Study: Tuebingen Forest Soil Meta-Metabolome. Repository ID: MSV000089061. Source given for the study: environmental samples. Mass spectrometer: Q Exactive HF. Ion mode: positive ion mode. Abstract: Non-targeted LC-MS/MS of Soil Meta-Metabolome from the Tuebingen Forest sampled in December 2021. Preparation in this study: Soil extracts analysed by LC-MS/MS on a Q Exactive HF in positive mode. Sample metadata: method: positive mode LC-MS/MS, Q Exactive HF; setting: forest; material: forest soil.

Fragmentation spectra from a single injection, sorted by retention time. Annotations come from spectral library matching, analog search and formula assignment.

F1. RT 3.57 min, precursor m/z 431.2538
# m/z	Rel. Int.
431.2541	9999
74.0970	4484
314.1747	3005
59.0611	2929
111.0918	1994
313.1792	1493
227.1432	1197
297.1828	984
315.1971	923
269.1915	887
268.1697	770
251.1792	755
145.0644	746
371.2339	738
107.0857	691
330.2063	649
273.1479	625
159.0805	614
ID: Ion formula C24H35N2O5+; adduct and structure open. Another ion of the same compound would help confirm this.
Peak formulas, by exact mass: 431.2541 C24H35N2O5+ precursor | 371.2339 C22H31N2O3+ (loss of C2H4O2) | 330.2063 C20H28NO3+ | 314.1747 C19H24NO3+ | 268.1697 C18H22NO+ | 251.1792 C19H23+ | 227.1432 C16H19O+ | 159.0805 C11H11O+ | 145.0644 C10H9O+ | 111.0918 C6H11N2+ | 107.0857 C8H11+ | 74.0970 C4H12N+ | 59.0611 C2H7N2+

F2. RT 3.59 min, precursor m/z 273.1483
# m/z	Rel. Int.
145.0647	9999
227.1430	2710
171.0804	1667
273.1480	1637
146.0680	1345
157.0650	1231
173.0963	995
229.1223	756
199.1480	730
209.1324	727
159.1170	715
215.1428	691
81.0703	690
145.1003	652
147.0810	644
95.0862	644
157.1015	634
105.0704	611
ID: Ion formula C17H21O3+; adduct and structure open.
Peak formulas, by exact mass: 273.1480 C17H21O3+ precursor | 229.1223 C15H17O2+ (loss of C2H4O) | 227.1430 C16H19O+ (loss of CH2O2) | 215.1428 C15H19O+ (loss of C2H2O2) | 209.1324 C16H17+ (loss of CH2O2 + H2O) | 199.1480 C15H19+ (loss of C2H2O3) | 173.0963 C12H13O+ | 171.0804 C12H11O+ | 157.1015 C12H13+ | 157.0650 C11H9O+ | 147.0810 C10H11O+ | 145.0647 C10H9O+ | 105.0704 C8H9+ | 95.0862 C7H11+ | 81.0703 C6H9+

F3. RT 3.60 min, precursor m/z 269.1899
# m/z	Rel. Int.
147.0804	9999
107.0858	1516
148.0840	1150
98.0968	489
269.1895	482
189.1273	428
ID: Ion formula C19H25O+; adduct and structure open.
Peak formulas, by exact mass: 269.1895 C19H25O+ precursor | 189.1273 C13H17O+ (loss of C6H8) | 147.0804 C10H11O+ | 107.0858 C8H11+

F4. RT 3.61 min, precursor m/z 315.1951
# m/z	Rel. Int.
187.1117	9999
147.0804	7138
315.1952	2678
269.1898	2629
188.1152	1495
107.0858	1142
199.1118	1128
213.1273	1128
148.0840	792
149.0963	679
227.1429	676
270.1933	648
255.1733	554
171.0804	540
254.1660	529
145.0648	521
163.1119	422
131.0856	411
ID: Tentative: 1,4a-dimethyl-9-oxo-7-propan-2-yl-3,4,10,10a-tetrahydro-2H-phenanthrene-1-carboxylic acid (C20H26O3, [M+H]+), C(=O)(O)C1(C)CCCC2(C)c3ccc(C(C)C)cc3C(=O)CC12, or a close isomer.
Peak formulas, by exact mass: 315.1952 C20H27O3+ precursor | 269.1898 C19H25O+ (loss of CH2O2) | 227.1429 C16H19O+ (loss of C4H8O2) | 213.1273 C15H17O+ | 199.1118 C14H15O+ | 187.1117 C13H15O+ | 171.0804 C12H11O+ | 163.1119 C11H15O+ | 147.0804 C10H11O+ | 145.0648 C10H9O+ | 107.0858 C8H11+

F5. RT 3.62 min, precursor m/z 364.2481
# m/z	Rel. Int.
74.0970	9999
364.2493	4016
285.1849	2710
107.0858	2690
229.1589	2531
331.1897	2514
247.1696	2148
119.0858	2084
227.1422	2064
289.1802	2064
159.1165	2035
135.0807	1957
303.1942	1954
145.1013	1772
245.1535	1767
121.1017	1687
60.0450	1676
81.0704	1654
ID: Ion formula C21H34NO4+; adduct and structure open.
Peak formulas, by exact mass: 364.2493 C21H34NO4+ precursor | 289.1802 C18H25O3+ (loss of C3H9NO) | 285.1849 C19H25O2+ (loss of C2H9NO2) | 247.1696 C16H23O2+ | 245.1535 C16H21O2+ | 229.1589 C16H21O+ | 135.0807 C9H11O+ | 119.0858 C9H11+ | 107.0858 C8H11+ | 81.0704 C6H9+

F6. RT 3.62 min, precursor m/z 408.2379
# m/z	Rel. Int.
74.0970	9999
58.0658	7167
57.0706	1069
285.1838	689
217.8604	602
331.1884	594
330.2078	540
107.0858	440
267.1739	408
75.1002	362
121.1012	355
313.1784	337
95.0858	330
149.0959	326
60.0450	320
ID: Ion formula C22H34NO6+; adduct and structure open.
Peak formulas, by exact mass: 330.2078 C20H28NO3+ (loss of C2H6O3) | 267.1739 C19H23O+ | 107.0858 C8H11+ | 74.0970 C4H12N+ | 58.0658 C3H8N+ | 57.0706 C4H9+

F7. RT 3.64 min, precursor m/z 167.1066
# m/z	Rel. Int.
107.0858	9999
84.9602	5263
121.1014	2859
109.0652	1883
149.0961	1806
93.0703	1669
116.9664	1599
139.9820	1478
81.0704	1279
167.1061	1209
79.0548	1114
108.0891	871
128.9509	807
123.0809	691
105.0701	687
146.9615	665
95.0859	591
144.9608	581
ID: Likely formula C10H14O2 ([M+H]+, ion C10H15O2+).
Peak formulas, by exact mass: 167.1061 C10H15O2+ precursor | 123.0809 C8H11O+ (loss of C2H4O) | 109.0652 C7H9O+ (loss of C3H6O) | 107.0858 C8H11+ (loss of C2H4O2) | 105.0701 C8H9+ (loss of C2H6O2) | 95.0859 C7H11+ (loss of C3H4O2) | 93.0703 C7H9+ (loss of C3H6O2) | 81.0704 C6H9+ (loss of C4H6O2) | 79.0548 C6H7+ (loss of C4H8O2)

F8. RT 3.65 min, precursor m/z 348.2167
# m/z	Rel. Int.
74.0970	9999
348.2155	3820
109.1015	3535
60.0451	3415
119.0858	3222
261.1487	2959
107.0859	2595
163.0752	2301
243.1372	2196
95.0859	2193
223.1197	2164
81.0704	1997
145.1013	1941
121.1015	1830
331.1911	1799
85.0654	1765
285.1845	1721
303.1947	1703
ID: Ion formula C20H30NO4+; adduct and structure open.
Peak formulas, by exact mass: 348.2155 C20H30NO4+ precursor | 331.1911 C20H27O4+ (loss of NH3) | 285.1845 C19H25O2+ (loss of CH5NO2) | 261.1487 C16H21O3+ (loss of C4H9NO) | 223.1197 C12H17NO3+• | 163.0752 C10H11O2+ | 119.0858 C9H11+ | 109.1015 C8H13+ | 107.0859 C8H11+ | 95.0859 C7H11+ | 85.0654 C5H9O+ | 81.0704 C6H9+

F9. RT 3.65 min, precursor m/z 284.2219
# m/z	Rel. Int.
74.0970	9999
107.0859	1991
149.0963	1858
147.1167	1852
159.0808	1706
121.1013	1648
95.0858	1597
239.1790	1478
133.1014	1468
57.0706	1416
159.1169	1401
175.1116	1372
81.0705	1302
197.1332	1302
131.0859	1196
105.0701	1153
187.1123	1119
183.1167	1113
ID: Ion formula C16H30NO3+; adduct and structure open.
Peak formulas, by exact mass: 107.0859 C8H11+ | 105.0701 C8H9+ | 95.0858 C7H11+ | 81.0705 C6H9+ | 57.0706 C4H9+

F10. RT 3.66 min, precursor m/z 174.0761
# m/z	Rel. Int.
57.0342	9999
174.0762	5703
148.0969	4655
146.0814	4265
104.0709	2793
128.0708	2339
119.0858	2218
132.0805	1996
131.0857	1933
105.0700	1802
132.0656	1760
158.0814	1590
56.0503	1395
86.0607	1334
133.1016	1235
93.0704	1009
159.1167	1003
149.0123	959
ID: Ion formula C7H12NO4+; adduct and structure open.
Peak formulas, by exact mass: 174.0762 C7H12NO4+ precursor | 146.0814 C6H12NO3+ (loss of CO) | 132.0656 C5H10NO3+ (loss of C2H2O) | 128.0708 C6H10NO2+ (loss of CH2O2) | 104.0709 C4H10NO2+ (loss of C3H2O2) | 86.0607 C4H8NO+ (loss of C3H4O3) | 57.0342 C3H5O+ | 56.0503 C3H6N+

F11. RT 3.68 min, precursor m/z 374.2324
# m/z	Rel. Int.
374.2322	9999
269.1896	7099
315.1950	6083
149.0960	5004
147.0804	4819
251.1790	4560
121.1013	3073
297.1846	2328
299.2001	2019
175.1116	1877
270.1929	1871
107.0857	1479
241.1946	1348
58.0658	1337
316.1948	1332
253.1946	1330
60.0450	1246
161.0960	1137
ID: Ion formula C22H32NO4+; adduct and structure open.
Peak formulas, by exact mass: 374.2322 C22H32NO4+ precursor | 315.1950 C20H27O3+ (loss of C2H5NO) | 299.2001 C20H27O2+ (loss of C2H5NO2) | 297.1846 C20H25O2+ (loss of C2H7NO2) | 269.1896 C19H25O+ | 253.1946 C19H25+ | 251.1790 C19H23+ | 241.1946 C18H25+ | 175.1116 C12H15O+ | 161.0960 C11H13O+ | 147.0804 C10H11O+ | 107.0857 C8H11+ | 60.0450 C2H6NO+ | 58.0658 C3H8N+

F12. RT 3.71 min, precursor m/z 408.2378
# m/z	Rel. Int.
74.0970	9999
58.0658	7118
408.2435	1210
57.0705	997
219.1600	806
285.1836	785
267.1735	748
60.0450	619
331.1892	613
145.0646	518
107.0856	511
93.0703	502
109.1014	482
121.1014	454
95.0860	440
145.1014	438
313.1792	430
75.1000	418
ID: Ion formula C22H34NO6+; adduct and structure open.
Peak formulas, by exact mass: 408.2435 C22H34NO6+ precursor | 219.1600 C11H23O4+ | 145.0646 C10H9O+ | 109.1014 C8H13+ | 107.0856 C8H11+ | 95.0860 C7H11+ | 93.0703 C7H9+ | 74.0970 C4H12N+ | 60.0450 C2H6NO+ | 58.0658 C3H8N+ | 57.0705 C4H9+

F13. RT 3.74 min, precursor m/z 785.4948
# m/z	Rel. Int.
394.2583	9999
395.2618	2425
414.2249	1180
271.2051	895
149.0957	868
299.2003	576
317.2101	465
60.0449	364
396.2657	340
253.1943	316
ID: Unknown.

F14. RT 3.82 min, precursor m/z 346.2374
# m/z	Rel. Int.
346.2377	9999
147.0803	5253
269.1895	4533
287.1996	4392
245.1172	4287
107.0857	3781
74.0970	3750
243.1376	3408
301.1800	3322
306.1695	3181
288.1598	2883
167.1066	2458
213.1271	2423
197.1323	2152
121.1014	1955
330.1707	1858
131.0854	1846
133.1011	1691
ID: Ion formula C21H32NO3+; adduct and structure open.
Ranked candidates: methyl 7-oxodehydroabietate, COC(=O)C1(C)CCCC2(C)c3ccc(C(C)C)cc3C(=O)CC12 as [M+NH4]+ (7%) | Samandaridine, CC12CCC3C(CCC4CC5NCC(O5)C43C)C1CC1OC(=O)CC12 as [M+H]+ (5%) | not listed (88%)
Peak formulas, by exact mass: 346.2377 C21H32NO3+ precursor | 301.1800 C19H25O3+ (loss of C2H7N) | 288.1598 C17H22NO3+ (loss of C4H10) | 269.1895 C19H25O+ (loss of C2H7NO2) | 245.1172 C15H17O3+ | 243.1376 C16H19O2+ | 213.1271 C15H17O+ | 197.1323 C15H17+ | 167.1066 C10H15O2+ | 147.0803 C10H11O+ | 107.0857 C8H11+ | 74.0970 C4H12N+

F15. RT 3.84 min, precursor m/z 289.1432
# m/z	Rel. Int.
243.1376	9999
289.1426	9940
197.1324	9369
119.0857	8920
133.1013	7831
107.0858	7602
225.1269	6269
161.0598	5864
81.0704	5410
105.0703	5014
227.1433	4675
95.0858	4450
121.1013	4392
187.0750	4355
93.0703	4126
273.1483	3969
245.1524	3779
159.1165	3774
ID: Ion formula C17H21O4+; adduct and structure open.
Peak formulas, by exact mass: 289.1426 C17H21O4+ precursor | 243.1376 C16H19O2+ (loss of CH2O2) | 227.1433 C16H19O+ (loss of CH2O3) | 225.1269 C16H17O+ (loss of CH2O2 + H2O) | 197.1324 C15H17+ (loss of C2H4O4) | 187.0750 C12H11O2+ | 161.0598 C10H9O2+ | 119.0857 C9H11+ | 107.0858 C8H11+ | 105.0703 C8H9+ | 95.0858 C7H11+ | 93.0703 C7H9+ | 81.0704 C6H9+

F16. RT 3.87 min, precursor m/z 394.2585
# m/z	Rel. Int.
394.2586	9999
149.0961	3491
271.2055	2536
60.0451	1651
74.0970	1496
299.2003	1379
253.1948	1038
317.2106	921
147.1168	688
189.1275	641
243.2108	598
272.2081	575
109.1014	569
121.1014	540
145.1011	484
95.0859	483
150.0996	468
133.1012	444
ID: Ion formula C22H36NO5+; adduct and structure open. Class: Prenol lipids.
Peak formulas, by exact mass: 394.2586 C22H36NO5+ precursor | 299.2003 C20H27O2+ (loss of C2H9NO3) | 271.2055 C19H27O+ | 253.1948 C19H25+ | 243.2108 C18H27+ | 189.1275 C13H17O+ | 109.1014 C8H13+ | 95.0859 C7H11+ | 74.0970 C4H12N+ | 60.0451 C2H6NO+

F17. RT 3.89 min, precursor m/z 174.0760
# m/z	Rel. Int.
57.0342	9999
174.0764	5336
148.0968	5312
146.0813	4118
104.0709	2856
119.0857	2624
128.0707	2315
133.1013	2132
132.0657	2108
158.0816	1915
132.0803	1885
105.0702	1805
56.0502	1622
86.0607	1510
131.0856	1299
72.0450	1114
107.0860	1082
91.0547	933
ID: Ion formula C7H12NO4+; adduct and structure open.
Peak formulas, by exact mass: 174.0764 C7H12NO4+ precursor | 146.0813 C6H12NO3+ (loss of CO) | 132.0657 C5H10NO3+ (loss of C2H2O) | 128.0707 C6H10NO2+ (loss of CH2O2) | 104.0709 C4H10NO2+ (loss of C3H2O2) | 86.0607 C4H8NO+ (loss of C3H4O3) | 72.0450 C3H6NO+ | 57.0342 C3H5O+ | 56.0502 C3H6N+

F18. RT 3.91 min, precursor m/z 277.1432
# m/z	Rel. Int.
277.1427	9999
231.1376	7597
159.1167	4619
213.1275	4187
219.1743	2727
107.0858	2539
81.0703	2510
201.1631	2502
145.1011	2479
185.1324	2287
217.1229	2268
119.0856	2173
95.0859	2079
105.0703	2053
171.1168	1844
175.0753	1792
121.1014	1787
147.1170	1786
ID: Ion formula C16H21O4+; adduct and structure open.
Peak formulas, by exact mass: 277.1427 C16H21O4+ precursor | 231.1376 C15H19O2+ (loss of CH2O2) | 217.1229 C14H17O2+ (loss of C2H4O2) | 213.1275 C15H17O+ (loss of CH2O2 + H2O) | 185.1324 C14H17+ (loss of C2H4O4) | 175.0753 C11H11O2+ | 171.1168 C13H15+ | 119.0856 C9H11+ | 107.0858 C8H11+ | 105.0703 C8H9+ | 95.0859 C7H11+ | 81.0703 C6H9+

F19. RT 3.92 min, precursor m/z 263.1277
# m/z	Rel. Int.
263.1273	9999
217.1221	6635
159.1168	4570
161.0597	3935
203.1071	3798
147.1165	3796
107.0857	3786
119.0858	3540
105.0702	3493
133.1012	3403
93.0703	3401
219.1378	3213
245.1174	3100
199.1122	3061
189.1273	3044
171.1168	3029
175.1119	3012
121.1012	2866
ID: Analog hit: 7alpha-Hydroxydehydrocostus lactone | C=C1CCC2(O)C(=C)C(=O)OC2C2C(=C)CCC12 | [M+H]+ | delta +15.9949 | +O. Ion C15H19O4+, neutral C15H18O4. The link is tentative.
Peak formulas, by exact mass: 263.1273 C15H19O4+ precursor | 245.1174 C15H17O3+ (loss of H2O) | 219.1378 C14H19O2+ (loss of CO2) | 217.1221 C14H17O2+ (loss of CH2O2) | 203.1071 C13H15O2+ (loss of C2H4O2) | 199.1122 C14H15O+ (loss of CH2O2 + H2O) | 189.1273 C13H17O+ (loss of C2H2O3) | 175.1119 C12H15O+ (loss of C3H4O3) | 119.0858 C9H11+ | 107.0857 C8H11+ | 105.0702 C8H9+ | 93.0703 C7H9+

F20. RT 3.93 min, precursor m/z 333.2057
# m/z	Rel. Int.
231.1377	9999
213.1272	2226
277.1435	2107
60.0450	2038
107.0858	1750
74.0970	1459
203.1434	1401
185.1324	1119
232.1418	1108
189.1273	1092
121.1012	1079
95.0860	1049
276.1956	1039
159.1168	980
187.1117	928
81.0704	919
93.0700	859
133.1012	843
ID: Likely formula C20H28O4 ([M+H]+, ion C20H29O4+).
Peak formulas, by exact mass: 277.1435 C16H21O4+ (loss of C4H8) | 231.1377 C15H19O2+ | 213.1272 C15H17O+ | 203.1434 C14H19O+ | 189.1273 C13H17O+ | 187.1117 C13H15O+ | 185.1324 C14H17+ | 107.0858 C8H11+ | 95.0860 C7H11+ | 93.0700 C7H9+ | 81.0704 C6H9+
